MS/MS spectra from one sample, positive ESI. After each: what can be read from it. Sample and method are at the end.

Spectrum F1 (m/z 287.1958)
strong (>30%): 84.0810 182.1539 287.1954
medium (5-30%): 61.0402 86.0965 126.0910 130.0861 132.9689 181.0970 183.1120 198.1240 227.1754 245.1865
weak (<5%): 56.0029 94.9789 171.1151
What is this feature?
Level 3: related to the [M+H]+ ion of a known compound, CCCNCCCCC(NC(C)=O)C(=O)O, with +C3H4O (+56.0262 Da). Ion C14H27N2O4+, neutral C14H26N2O4. The formula is firmer than the structure. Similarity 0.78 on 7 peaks. Eluted at 1.0 min.

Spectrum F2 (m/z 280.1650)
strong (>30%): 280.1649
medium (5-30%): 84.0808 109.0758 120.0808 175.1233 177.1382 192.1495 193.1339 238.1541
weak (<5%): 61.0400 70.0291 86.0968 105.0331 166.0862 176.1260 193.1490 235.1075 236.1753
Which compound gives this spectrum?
Likely formula C14H21N3O3 ([M+H]+, ion C14H22N3O3+). Eluted at 1.0 min.

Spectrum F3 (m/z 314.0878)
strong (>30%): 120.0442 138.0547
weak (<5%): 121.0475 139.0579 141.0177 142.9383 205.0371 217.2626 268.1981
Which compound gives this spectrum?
Likely formula C13H15NO8 ([M+H]+, ion C13H16NO8+). Eluted at 1.1 min.
Chance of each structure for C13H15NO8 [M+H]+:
Nc1ccccc1C(=O)OC1OC(C(=O)O)C(O)C(O)C1O 0.35
none of these 0.65

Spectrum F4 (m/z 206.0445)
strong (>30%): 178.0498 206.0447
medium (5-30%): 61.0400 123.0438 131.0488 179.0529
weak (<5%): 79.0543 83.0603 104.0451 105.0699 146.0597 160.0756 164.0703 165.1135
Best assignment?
Likely formula C10H7NO4 ([M+H]+, ion C10H8NO4+). Likely class: Quinolines and derivatives. Eluted at 1.3 min.
Chance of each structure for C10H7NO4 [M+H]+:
xanthurenic acid, O=C(O)c1cc(O)c2cccc(O)c2n1 0.35
6-hydroxykynurenic acid, O=C(O)c1cc(=O)c2cc(O)ccc2[nH]1 0.05
(8-hydroxy-4-oxo-1H-quinolin-2-yl) formate, O=COc1cc(=O)c2cccc(O)c2[nH]1 0.04
none of these 0.56

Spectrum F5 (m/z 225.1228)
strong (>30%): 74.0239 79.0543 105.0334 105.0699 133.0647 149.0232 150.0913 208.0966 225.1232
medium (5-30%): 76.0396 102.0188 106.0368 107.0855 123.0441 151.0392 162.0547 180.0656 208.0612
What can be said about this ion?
Likely formula C11H16N2O3 ([M+H]+, ion C11H17N2O3+). Eluted at 1.4 min.

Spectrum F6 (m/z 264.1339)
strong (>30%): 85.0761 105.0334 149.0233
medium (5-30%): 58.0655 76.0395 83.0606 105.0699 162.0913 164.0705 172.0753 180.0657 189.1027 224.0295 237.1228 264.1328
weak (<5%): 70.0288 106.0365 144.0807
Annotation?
Tentative composition C13H18N3O3+. Eluted at 1.4 min.

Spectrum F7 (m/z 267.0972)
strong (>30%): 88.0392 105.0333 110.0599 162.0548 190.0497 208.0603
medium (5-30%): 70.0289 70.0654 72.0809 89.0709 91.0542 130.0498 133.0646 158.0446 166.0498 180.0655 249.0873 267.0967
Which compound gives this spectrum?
C12H14N2O5, [M+H]+: CC(=O)NC(CC(=O)c1cccc(O)c1N)C(=O)O or an isomer (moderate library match). Eluted at 1.4 min.

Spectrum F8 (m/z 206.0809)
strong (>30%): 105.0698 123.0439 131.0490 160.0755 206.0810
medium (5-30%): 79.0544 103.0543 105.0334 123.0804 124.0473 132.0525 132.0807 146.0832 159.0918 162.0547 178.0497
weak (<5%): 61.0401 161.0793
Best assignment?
Likely formula C11H11NO3 ([M+H]+, ion C11H12NO3+). Eluted at 1.4 min.

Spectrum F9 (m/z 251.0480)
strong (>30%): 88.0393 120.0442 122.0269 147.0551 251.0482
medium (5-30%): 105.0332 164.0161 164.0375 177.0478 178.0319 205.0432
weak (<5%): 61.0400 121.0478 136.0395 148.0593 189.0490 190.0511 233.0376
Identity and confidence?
Likely formula C11H10N2O3S ([M+H]+, ion C11H11N2O3S+). Eluted at 1.5 min.
Chance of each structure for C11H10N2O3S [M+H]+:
O=C(O)C1CSC2(N1)C(=O)Nc1ccccc12 0.26
O=C(O)C1CSC2Nc3ccccc3C(=O)N21 (in silico) 0.09
none of these 0.65

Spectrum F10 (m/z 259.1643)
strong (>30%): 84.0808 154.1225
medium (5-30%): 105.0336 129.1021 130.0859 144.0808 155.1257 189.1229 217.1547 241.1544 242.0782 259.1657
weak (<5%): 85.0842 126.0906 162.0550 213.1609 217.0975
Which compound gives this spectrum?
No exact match. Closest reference: Lys-C4:0, CCCC(=O)NC(CCCCN)C(=O)O ([M+H]+ 217.1547), shifted by +42.0106 (+C2H2O). So [M+H]+ of C12H22N2O4. The scaffold is a hypothesis. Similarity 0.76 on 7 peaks. Eluted at 1.5 min.

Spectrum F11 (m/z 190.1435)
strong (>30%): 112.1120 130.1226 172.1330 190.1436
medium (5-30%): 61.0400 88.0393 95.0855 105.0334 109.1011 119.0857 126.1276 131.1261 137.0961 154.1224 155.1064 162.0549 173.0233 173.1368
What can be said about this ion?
Likely formula C9H19NO3 ([M+H]+, ion C9H20NO3+). Likely class: Carboxylic acids and derivatives. Eluted at 1.5 min.
Chance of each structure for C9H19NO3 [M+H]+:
CCCCCC(O)C(N)CC(=O)O (in silico) 0.13
none of these 0.87

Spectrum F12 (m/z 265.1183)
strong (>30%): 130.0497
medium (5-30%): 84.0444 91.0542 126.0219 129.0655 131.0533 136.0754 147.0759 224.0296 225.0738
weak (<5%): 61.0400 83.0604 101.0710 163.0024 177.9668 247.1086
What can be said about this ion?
[M+H]+ of Phenylacetylglutamine (C13H16N2O4); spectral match. NC(=O)CCC(NC(=O)Cc1ccccc1)C(=O)O. Belongs to Organic acids and derivatives / Carboxylic acids and derivatives. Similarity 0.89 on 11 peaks. Eluted at 1.6 min.

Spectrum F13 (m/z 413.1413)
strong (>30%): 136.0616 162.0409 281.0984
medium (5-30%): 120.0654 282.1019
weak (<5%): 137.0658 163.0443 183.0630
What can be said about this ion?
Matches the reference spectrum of N6-Threonylcarbamoyladenosine. Formula C15H20N6O8, ion [M+H]+, structure CC(O)C(NC(=O)Nc1ncnc2c1ncn2C1OC(CO)C(O)C1O)C(=O)O. (Nucleosides, nucleotides, and analogues / Purine nucleosides). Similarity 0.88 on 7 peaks. Eluted at 1.6 min.

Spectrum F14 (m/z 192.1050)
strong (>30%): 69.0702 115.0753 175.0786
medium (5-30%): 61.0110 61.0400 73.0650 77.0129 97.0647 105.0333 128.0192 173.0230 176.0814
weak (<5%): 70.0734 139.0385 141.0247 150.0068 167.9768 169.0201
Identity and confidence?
Composition C8H18NO2S+; not identified further. Eluted at 1.6 min.

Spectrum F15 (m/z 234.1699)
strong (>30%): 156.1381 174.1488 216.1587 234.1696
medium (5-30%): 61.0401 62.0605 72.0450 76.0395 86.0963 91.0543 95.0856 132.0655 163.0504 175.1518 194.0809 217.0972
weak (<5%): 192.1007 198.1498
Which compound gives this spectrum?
Likely formula C11H23NO4 ([M+H]+, ion C11H24NO4+). Eluted at 1.6 min.
Chance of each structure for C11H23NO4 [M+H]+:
CCCCCC(O)C(CC(=O)O)NCCO (in silico) 0.10
none of these 0.90

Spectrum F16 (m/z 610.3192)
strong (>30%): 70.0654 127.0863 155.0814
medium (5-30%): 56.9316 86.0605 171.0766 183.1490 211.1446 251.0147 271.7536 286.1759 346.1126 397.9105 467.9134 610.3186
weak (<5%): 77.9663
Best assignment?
Likely formula C27H43N7O9 ([M+H]+, ion C27H44N7O9+). Eluted at 1.6 min.
Chance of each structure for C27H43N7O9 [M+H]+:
CC(C)CC(NC(=O)C1CCCN1C(=O)CNC(=O)C1CC(O)CN1C(=O)C1CCCN1C(=O)CN)C(=O)NCC(=O)O (in silico) 0.18
none of these 0.82

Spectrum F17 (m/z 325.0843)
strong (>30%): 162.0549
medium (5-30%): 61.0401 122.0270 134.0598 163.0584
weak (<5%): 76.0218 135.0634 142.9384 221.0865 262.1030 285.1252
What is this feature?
Likely formula C14H16N2O5S ([M+H]+, ion C14H17N2O5S+). Likely class: Carboxylic acids and derivatives. Eluted at 1.6 min.

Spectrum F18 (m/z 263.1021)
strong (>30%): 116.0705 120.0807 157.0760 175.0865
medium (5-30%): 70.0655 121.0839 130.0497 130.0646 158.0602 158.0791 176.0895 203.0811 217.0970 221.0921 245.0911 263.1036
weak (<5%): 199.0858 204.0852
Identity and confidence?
Likely formula C13H14N2O4 ([M+H]+, ion C13H15N2O4+). Likely class: Indoles and derivatives. Eluted at 1.7 min.
Chance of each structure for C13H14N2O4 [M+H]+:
CC(=O)N1C(C(=O)O)CC2(O)c3ccccc3NC12 0.40
2-acetamido-3-(2-oxo-1,3-dihydroindol-3-yl)propanoic acid, CC(=O)NC(CC1C(=O)Nc2ccccc21)C(=O)O 0.16
none of these 0.44

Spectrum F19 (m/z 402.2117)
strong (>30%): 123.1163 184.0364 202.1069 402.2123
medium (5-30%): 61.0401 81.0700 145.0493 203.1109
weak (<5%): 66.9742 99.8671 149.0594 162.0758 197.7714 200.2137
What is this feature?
Likely formula C19H31NO8 ([M+H]+, ion C19H32NO8+). Likely class: Carboxylic acids and derivatives. Eluted at 1.7 min.
Chance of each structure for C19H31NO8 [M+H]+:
CC1(C)CC(OC(=O)CCC(=O)O)CC(C)(C)N1CCOC(=O)CCC(=O)O (in silico) 0.22
none of these 0.78

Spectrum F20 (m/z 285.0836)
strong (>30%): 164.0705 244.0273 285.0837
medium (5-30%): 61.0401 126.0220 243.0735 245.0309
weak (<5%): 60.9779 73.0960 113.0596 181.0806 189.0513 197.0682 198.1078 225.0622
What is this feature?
Likely formula C13H14N2O4 ([M+Na]+, ion C13H14N2NaO4+). Likely class: Indoles and derivatives. This ion alone may not settle the call. Eluted at 1.7 min.

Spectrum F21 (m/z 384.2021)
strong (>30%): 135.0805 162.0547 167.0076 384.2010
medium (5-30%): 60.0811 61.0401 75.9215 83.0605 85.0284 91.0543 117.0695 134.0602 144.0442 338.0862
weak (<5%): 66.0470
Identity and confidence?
Composition C19H30NO7+; not identified further. This ion alone may not settle the call. Eluted at 1.7 min.

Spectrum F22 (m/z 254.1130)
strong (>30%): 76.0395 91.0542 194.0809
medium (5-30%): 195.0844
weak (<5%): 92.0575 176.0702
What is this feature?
The ion is best explained as C11H16N3O4+. Eluted at 1.7 min.

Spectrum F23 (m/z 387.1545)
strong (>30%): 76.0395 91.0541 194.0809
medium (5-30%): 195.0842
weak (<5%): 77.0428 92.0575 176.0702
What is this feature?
Composition C20H23N2O6+; not identified further. Likely class: Carboxylic acids and derivatives. Eluted at 1.7 min.

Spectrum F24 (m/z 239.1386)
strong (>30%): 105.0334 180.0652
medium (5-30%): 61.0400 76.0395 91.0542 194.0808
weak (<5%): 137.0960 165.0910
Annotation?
Likely formula C12H15NO3 ([M+NH4]+, ion C12H19N2O3+). Eluted at 1.7 min.

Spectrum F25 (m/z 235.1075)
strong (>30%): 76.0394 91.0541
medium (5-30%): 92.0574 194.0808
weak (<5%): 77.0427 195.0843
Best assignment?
Composition C12H15N2O3+; not identified further. Likely class: Carboxylic acids and derivatives. Eluted at 1.7 min.

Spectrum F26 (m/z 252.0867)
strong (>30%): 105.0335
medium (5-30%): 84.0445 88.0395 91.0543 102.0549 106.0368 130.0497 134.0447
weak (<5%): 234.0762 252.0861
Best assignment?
Putatively 2-(phenylcarbonylamino)pentanedioic acid (C12H13NO5, [M+H]+): O=C(O)CCC(NC(=O)c1ccccc1)C(=O)O. Belongs to Organic acids and derivatives > Carboxylic acids and derivatives. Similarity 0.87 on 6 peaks. Eluted at 1.8 min.

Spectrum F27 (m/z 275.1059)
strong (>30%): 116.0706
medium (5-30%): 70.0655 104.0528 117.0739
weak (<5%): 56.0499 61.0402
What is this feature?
Likely formula C11H18N2O4S ([M+H]+, ion C11H19N2O4S+). Likely class: Carboxylic acids and derivatives. Eluted at 1.9 min.
Chance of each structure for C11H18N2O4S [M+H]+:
CSCCC(NC=O)C(=O)N1CCCC1C(=O)O (in silico) 0.23
none of these 0.77

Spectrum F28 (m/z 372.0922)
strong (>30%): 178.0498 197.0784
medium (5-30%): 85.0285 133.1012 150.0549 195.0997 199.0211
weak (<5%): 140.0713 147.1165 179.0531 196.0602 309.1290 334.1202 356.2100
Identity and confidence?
Composition C15H18NO10+; not identified further. Eluted at 1.9 min.
Chance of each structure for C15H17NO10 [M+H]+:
COc1ccc2c(c1)OC(OC1OC(C(=O)O)C(O)C(O)C1O)C(=O)N2 0.16
none of these 0.84

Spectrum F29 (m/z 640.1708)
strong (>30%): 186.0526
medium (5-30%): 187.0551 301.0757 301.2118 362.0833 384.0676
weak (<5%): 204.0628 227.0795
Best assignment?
No confident match or formula. Eluted at 1.9 min.

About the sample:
Species: Rattus norvegicus
MS platform: Q Exactive
Preparation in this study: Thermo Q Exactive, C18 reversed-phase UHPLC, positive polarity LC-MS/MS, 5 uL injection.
Method: C18 RP-UHPLC, Q Exactive, positive mode
Material: urine
Tags: Urine, Plasma, metabolomics
